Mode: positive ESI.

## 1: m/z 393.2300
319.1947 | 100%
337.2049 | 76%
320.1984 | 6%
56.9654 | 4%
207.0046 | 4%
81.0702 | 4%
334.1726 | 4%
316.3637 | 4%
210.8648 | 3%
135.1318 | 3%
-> No confident match or formula. Retention 7.3 min.

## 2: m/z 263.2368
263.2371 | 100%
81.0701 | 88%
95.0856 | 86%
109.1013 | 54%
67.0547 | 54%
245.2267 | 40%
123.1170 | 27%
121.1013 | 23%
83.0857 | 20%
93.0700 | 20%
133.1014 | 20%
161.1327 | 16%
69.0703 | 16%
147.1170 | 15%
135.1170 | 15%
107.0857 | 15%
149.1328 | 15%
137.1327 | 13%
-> The ion is C18H31O+. Estimated probability 1.00. Retention 7.3 min.
Annotated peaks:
- 263.2371 = C18H31O+ (precursor)
- 245.2267 = C18H29+ (H2O lost)
- 161.1327 = C12H17+
- 149.1328 = C11H17+
- 147.1170 = C11H15+
- 137.1327 = C10H17+
- 135.1170 = C10H15+
- 133.1014 = C10H13+
- 123.1170 = C9H15+
- 121.1013 = C9H13+
- 109.1013 = C8H13+
- 107.0857 = C8H11+
- 95.0856 = C7H11+
- 93.0700 = C7H9+
- 83.0857 = C6H11+
- 81.0701 = C6H9+
- 69.0703 = C5H9+
- 67.0547 = C5H7+

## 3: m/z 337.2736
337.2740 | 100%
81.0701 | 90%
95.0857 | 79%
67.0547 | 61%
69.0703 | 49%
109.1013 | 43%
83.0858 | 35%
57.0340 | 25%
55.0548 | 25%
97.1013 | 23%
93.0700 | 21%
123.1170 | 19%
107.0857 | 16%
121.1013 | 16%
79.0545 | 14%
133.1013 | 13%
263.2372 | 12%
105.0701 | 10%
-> The ion is C21H37O3+. Estimated probability 1.00. Retention 7.3 min.
Annotated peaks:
- 337.2740 = C21H37O3+ (precursor)
- 263.2372 = C18H31O+ (C3H6O2 lost)
- 133.1013 = C10H13+
- 123.1170 = C9H15+
- 121.1013 = C9H13+
- 109.1013 = C8H13+
- 107.0857 = C8H11+
- 105.0701 = C8H9+
- 97.1013 = C7H13+
- 95.0857 = C7H11+
- 93.0700 = C7H9+
- 83.0858 = C6H11+
- 81.0701 = C6H9+
- 79.0545 = C6H7+
- 69.0703 = C5H9+
- 67.0547 = C5H7+
- 57.0340 = C3H5O+
- 55.0548 = C4H7+

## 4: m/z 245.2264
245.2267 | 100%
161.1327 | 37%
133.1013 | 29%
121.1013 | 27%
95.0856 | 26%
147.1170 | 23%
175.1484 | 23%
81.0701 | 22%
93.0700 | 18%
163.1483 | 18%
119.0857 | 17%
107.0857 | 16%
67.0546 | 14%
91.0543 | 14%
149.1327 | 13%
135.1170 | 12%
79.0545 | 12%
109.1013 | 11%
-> The ion is C18H29+. Estimated probability 1.00. Retention 7.3 min.
Annotated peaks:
- 245.2267 = C18H29+ (precursor)
- 175.1484 = C13H19+ (C5H10 lost)
- 163.1483 = C12H19+ (C6H10 lost)
- 161.1327 = C12H17+ (C6H12 lost)
- 149.1327 = C11H17+ (C7H12 lost)
- 147.1170 = C11H15+ (C7H14 lost)
- 135.1170 = C10H15+
- 133.1013 = C10H13+
- 121.1013 = C9H13+
- 119.0857 = C9H11+
- 109.1013 = C8H13+
- 107.0857 = C8H11+
- 95.0856 = C7H11+
- 93.0700 = C7H9+
- 91.0543 = C7H7+
- 81.0701 = C6H9+
- 79.0545 = C6H7+
- 67.0546 = C5H7+

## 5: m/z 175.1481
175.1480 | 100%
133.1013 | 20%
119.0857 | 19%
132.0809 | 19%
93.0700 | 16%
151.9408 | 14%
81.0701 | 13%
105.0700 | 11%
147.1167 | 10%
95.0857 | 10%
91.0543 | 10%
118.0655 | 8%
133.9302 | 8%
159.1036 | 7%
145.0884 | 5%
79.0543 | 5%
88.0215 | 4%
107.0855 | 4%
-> The ion is C13H19+. Estimated probability 1.00. Retention 7.4 min.
Annotated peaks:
- 175.1480 = C13H19+ (precursor)
- 147.1167 = C11H15+ (C2H4 lost)
- 133.1013 = C10H13+ (C3H6 lost)
- 119.0857 = C9H11+ (C4H8 lost)
- 107.0855 = C8H11+ (C5H8 lost)
- 105.0700 = C8H9+ (C5H10 lost)
- 95.0857 = C7H11+ (C6H8 lost)
- 93.0700 = C7H9+ (C6H10 lost)
- 91.0543 = C7H7+ (C6H12 lost)
- 81.0701 = C6H9+ (C7H10 lost)
- 79.0543 = C6H7+ (C7H12 lost)

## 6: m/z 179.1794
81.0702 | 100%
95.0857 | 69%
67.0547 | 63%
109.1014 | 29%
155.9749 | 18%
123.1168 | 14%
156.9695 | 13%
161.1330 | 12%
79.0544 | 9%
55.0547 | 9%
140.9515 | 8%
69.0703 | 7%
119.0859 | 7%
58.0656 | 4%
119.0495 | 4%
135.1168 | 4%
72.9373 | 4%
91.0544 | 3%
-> The ion is C13H23+. Estimated probability 1.00. Retention 7.4 min.
Annotated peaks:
- 123.1168 = C9H15+ (C4H8 lost)
- 109.1014 = C8H13+ (C5H10 lost)
- 95.0857 = C7H11+ (C6H12 lost)
- 81.0702 = C6H9+ (C7H14 lost)
- 79.0544 = C6H7+
- 69.0703 = C5H9+
- 67.0547 = C5H7+
- 55.0547 = C4H7+

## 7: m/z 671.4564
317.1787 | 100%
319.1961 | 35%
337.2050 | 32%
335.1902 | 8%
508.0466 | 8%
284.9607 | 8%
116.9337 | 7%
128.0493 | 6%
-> Unassigned. Retention 7.4 min.

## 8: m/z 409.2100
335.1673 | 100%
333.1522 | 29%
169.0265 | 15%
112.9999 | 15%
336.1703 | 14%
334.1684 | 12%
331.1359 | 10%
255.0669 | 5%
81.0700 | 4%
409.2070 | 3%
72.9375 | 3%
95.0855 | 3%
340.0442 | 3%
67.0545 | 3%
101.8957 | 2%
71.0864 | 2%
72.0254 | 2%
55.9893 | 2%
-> Unassigned. Retention 7.5 min.

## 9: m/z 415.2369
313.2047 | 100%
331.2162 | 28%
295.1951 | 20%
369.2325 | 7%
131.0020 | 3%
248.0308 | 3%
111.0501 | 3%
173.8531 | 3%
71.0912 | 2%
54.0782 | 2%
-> Unknown. Retention 7.5 min.

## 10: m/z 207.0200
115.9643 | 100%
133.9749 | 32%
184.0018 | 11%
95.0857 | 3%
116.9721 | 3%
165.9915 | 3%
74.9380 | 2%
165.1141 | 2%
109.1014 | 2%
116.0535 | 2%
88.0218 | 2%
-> Unassigned. Retention 7.6 min.

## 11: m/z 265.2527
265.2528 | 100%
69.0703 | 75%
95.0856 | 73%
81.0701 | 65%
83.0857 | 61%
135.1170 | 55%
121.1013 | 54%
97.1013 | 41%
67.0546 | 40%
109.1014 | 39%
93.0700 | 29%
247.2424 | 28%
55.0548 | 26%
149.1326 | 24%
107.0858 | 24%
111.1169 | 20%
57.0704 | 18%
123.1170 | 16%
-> The ion is C18H33O+. Estimated probability 1.00. Retention 7.7 min.
Annotated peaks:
- 265.2528 = C18H33O+ (precursor)
- 247.2424 = C18H31+ (H2O lost)
- 149.1326 = C11H17+
- 135.1170 = C10H15+
- 123.1170 = C9H15+
- 121.1013 = C9H13+
- 111.1169 = C8H15+
- 109.1014 = C8H13+
- 107.0858 = C8H11+
- 97.1013 = C7H13+
- 95.0856 = C7H11+
- 93.0700 = C7H9+
- 83.0857 = C6H11+
- 81.0701 = C6H9+
- 69.0703 = C5H9+
- 67.0546 = C5H7+
- 57.0704 = C4H9+
- 55.0548 = C4H7+

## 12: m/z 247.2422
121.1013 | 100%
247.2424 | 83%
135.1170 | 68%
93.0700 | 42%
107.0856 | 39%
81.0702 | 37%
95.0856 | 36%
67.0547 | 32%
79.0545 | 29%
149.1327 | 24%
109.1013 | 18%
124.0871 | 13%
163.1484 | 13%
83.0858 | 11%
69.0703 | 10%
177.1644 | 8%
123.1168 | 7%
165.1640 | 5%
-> The ion is C18H31+. Estimated probability 1.00. Retention 7.7 min.
Annotated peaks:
- 247.2424 = C18H31+ (precursor)
- 177.1644 = C13H21+ (C5H10 lost)
- 165.1640 = C12H21+ (C6H10 lost)
- 163.1484 = C12H19+ (C6H12 lost)
- 149.1327 = C11H17+ (C7H14 lost)
- 135.1170 = C10H15+
- 123.1168 = C9H15+
- 121.1013 = C9H13+
- 109.1013 = C8H13+
- 107.0856 = C8H11+
- 95.0856 = C7H11+
- 93.0700 = C7H9+
- 83.0858 = C6H11+
- 81.0702 = C6H9+
- 79.0545 = C6H7+
- 69.0703 = C5H9+
- 67.0547 = C5H7+

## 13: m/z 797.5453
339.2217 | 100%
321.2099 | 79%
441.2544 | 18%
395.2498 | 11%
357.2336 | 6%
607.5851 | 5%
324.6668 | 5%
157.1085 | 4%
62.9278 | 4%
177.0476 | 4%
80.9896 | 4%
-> Not annotated. Retention 7.7 min.

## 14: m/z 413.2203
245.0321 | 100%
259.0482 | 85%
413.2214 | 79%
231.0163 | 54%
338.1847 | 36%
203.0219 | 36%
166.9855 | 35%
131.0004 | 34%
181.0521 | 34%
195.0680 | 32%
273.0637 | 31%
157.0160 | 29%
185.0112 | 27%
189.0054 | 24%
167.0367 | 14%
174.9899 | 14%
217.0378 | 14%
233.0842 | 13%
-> No confident match or formula. Retention 7.7 min.

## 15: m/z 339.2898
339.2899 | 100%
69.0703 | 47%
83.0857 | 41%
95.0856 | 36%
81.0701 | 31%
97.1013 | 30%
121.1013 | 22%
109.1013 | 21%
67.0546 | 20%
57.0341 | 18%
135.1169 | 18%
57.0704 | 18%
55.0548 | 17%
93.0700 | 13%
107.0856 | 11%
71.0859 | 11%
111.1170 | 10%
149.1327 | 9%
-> The ion is C21H39O3+. Estimated probability 1.00. Retention 7.7 min.
Annotated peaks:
- 339.2899 = C21H39O3+ (precursor)
- 149.1327 = C11H17+
- 135.1169 = C10H15+
- 121.1013 = C9H13+
- 111.1170 = C8H15+
- 109.1013 = C8H13+
- 107.0856 = C8H11+
- 97.1013 = C7H13+
- 95.0856 = C7H11+
- 93.0700 = C7H9+
- 83.0857 = C6H11+
- 81.0701 = C6H9+
- 71.0859 = C5H11+
- 69.0703 = C5H9+
- 67.0546 = C5H7+
- 57.0704 = C4H9+
- 57.0341 = C3H5O+
- 55.0548 = C4H7+

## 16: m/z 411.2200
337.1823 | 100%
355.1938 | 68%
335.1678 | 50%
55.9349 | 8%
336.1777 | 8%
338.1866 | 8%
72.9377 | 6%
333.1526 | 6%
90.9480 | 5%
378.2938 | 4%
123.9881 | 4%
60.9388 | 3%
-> Not annotated. Retention 7.8 min.

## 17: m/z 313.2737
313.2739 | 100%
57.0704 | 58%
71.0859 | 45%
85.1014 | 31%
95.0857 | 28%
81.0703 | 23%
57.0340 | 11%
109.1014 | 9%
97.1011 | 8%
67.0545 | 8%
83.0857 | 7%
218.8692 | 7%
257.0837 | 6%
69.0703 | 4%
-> The ion is C19H37O3+. Estimated probability 1.00. Retention 7.9 min.
Annotated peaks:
- 313.2739 = C19H37O3+ (precursor)
- 109.1014 = C8H13+
- 97.1011 = C7H13+
- 95.0857 = C7H11+
- 85.1014 = C6H13+
- 83.0857 = C6H11+
- 81.0703 = C6H9+
- 71.0859 = C5H11+
- 69.0703 = C5H9+
- 67.0545 = C5H7+
- 57.0704 = C4H9+
- 57.0340 = C3H5O+

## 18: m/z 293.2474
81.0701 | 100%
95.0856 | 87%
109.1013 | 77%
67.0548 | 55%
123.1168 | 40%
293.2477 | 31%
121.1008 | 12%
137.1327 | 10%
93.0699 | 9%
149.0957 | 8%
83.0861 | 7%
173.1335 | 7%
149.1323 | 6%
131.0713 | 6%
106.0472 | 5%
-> The ion is C19H33O2+. Estimated probability 1.00. Retention 8.4 min.
Annotated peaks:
- 293.2477 = C19H33O2+ (precursor)
- 149.1323 = C11H17+
- 149.0957 = C10H13O+
- 137.1327 = C10H17+
- 123.1168 = C9H15+
- 121.1008 = C9H13+
- 109.1013 = C8H13+
- 95.0856 = C7H11+
- 93.0699 = C7H9+
- 83.0861 = C6H11+
- 81.0701 = C6H9+
- 67.0548 = C5H7+

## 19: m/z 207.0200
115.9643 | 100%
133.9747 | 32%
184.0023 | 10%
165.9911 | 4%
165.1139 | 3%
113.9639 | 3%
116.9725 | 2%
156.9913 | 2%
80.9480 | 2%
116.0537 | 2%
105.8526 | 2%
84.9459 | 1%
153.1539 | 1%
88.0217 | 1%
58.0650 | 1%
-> No annotation. Retention 8.6 min.

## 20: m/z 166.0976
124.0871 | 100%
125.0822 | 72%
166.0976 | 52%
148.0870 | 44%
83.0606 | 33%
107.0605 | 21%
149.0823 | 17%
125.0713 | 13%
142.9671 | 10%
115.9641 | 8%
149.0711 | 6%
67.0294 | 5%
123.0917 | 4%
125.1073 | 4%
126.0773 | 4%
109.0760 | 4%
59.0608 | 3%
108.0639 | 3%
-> Ion C8H12N3O+, likely [M+H]+ of C8H11N3O; structure open. Estimated probability 0.98. Retention 11.8 min.
Annotated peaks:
- 166.0976 = C8H12N3O+ (precursor)
- 149.0711 = C8H9N2O+ (NH3 lost)
- 148.0870 = C8H10N3+ (H2O lost)
- 125.0713 = C6H9N2O+ (C2H3N lost)
- 124.0871 = C6H10N3+ (C2H2O lost)
- 123.0917 = C7H11N2+ (HNCO lost)
- 107.0605 = C6H7N2+ (C2H5NO lost)
- 83.0606 = C4H7N2+ (C4H5NO lost)
- 67.0294 = C3H3N2+ (C5H9NO lost)

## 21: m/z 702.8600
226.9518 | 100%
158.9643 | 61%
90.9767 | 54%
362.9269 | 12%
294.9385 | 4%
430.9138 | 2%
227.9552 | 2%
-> Unassigned. Retention 11.8 min.

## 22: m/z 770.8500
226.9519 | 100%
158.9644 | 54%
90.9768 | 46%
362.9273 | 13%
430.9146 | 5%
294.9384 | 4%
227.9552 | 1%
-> No confident match or formula. Retention 11.8 min.

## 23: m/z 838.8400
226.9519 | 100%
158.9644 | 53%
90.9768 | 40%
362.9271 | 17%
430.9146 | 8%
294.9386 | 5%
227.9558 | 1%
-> Not annotated. Retention 11.8 min.

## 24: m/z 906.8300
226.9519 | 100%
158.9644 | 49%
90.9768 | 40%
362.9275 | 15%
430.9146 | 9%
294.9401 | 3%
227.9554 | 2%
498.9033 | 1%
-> Unknown. Retention 11.8 min.

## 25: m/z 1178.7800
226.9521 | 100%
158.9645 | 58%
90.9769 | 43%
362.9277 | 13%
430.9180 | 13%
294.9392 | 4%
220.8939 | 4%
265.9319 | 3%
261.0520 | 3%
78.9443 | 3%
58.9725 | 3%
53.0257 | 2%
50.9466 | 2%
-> No confident match or formula. Retention 11.8 min.

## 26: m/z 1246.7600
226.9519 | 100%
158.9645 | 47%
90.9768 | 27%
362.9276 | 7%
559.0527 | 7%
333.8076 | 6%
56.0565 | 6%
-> No confident match or formula. Retention 11.8 min.

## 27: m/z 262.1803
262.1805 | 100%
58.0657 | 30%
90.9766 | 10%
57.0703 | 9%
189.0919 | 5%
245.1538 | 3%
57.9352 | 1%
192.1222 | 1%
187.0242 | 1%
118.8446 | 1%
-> The ion is C16H24NO2+. Estimated probability 1.00. Retention 11.8 min.
Annotated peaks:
- 262.1805 = C16H24NO2+ (precursor)
- 245.1538 = C16H21O2+ (NH3 lost)
- 189.0919 = C12H13O2+ (C4H11N lost)
- 58.0657 = C3H8N+
- 57.0703 = C4H9+

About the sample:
Sample origin: Mus musculus
Mass spectrometer: Q Exactive
Preparation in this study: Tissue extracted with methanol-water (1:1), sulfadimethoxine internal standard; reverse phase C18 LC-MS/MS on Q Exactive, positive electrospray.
Sample metadata: extract: methanol-water (1:1); method: reverse phase C18, positive ESI, Q Exactive; material: ileum
Dataset: ABX 3D Mouse Plates 1-16
Tags: 3DMouse
